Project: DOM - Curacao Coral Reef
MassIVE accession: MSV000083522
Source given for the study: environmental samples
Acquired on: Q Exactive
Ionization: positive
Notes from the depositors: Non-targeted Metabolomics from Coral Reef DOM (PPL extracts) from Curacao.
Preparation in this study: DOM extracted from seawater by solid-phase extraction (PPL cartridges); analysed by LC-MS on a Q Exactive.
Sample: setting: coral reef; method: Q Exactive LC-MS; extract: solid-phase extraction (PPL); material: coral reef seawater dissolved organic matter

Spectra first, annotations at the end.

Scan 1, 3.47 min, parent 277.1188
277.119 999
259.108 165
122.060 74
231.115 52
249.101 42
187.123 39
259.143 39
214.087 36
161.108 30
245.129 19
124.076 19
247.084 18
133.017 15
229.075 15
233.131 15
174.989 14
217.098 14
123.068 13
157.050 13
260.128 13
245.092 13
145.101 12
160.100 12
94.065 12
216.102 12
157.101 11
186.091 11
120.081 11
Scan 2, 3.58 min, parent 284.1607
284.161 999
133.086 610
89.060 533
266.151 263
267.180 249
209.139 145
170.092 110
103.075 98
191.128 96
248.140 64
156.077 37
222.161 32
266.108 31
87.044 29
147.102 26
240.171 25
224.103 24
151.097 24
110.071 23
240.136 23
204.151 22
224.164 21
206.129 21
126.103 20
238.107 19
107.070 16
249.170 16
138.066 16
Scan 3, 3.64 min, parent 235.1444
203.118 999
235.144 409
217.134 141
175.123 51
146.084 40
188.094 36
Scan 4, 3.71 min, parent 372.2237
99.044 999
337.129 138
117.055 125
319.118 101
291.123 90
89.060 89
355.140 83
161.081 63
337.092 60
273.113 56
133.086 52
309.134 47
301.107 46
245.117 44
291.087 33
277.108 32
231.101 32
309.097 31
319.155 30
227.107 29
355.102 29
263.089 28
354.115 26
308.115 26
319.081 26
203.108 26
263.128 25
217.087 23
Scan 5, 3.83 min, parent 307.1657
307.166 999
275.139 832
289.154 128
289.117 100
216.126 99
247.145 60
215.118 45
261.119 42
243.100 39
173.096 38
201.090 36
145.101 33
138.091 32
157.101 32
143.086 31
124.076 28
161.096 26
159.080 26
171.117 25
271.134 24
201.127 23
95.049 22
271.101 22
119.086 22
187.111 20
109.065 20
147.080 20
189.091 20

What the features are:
1 (277.1188): Composition C14H17N2O4+; not identified further.
Peak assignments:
m/z 94.065 C6H8N+
m/z 120.081 C8H10N+
m/z 122.060 C7H8NO+
m/z 124.076 C7H10NO+
m/z 145.101 C11H13+
m/z 157.050 C7H9O4+
m/z 157.101 C12H13+
m/z 161.108 C10H13N2+
m/z 186.091 C12H12NO+ loss of C2H5NO3
m/z 187.123 C12H15N2+ loss of C2H2O4
m/z 214.087 C13H12NO2+ loss of CH5NO2
m/z 216.102 C13H14NO2+ loss of CH3NO2
m/z 217.098 C12H13N2O2+ loss of C2H4O2
m/z 245.092 C13H13N2O3+ loss of CH4O
m/z 247.084 C13H13NO4+•
m/z 259.108 C14H15N2O3+ loss of H2O
m/z 277.119 precursor
2 (284.1607): Tentative composition C13H22N3O4+.
Peak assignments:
m/z 87.044 C4H7O2+
m/z 89.060 C4H9O2+
m/z 103.075 C5H11O2+
m/z 133.086 C6H13O3+
m/z 147.102 C7H15O3+
m/z 156.077 C6H10N3O2+
m/z 170.092 C7H12N3O2+
m/z 191.128 C9H19O4+ loss of C4H3N3
m/z 222.161 C12H20N3O+ loss of CH2O3
m/z 224.103 C10H14N3O3+ loss of C3H8O
m/z 240.171 C12H22N3O2+ loss of CO2
m/z 248.140 C13H18N3O2+ loss of 2 H2O
m/z 266.151 C13H20N3O3+ loss of H2O
m/z 284.161 precursor
3 (235.1444): Likely formula C13H18N2O2 ([M+H]+, ion C13H19N2O2+).
Peak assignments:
m/z 175.123 C11H15N2+ loss of C2H4O2
m/z 203.118 C12H15N2O+ loss of CH4O
m/z 217.134 C13H17N2O+ loss of H2O
m/z 235.144 precursor
4 (372.2237): Likely formula C15H30O9 ([M+NH4]+, ion C15H34NO9+). Likely class: Carboxylic acids and derivatives.
Peak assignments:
m/z 89.060 C4H9O2+
m/z 99.044 C5H7O2+
m/z 117.055 C5H9O3+
m/z 133.086 C6H13O3+
m/z 161.081 C7H13O4+
5 (307.1657): Composition C16H23N2O4+; not identified further.
Peak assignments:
m/z 173.096 C12H13O+
m/z 215.118 C13H15N2O+ loss of C3H8O3
m/z 216.126 C13H16N2O+•
m/z 247.145 C14H19N2O2+ loss of C2H4O2
m/z 275.139 C15H19N2O3+ loss of CH4O
m/z 289.154 C16H21N2O3+ loss of H2O
m/z 307.166 precursor
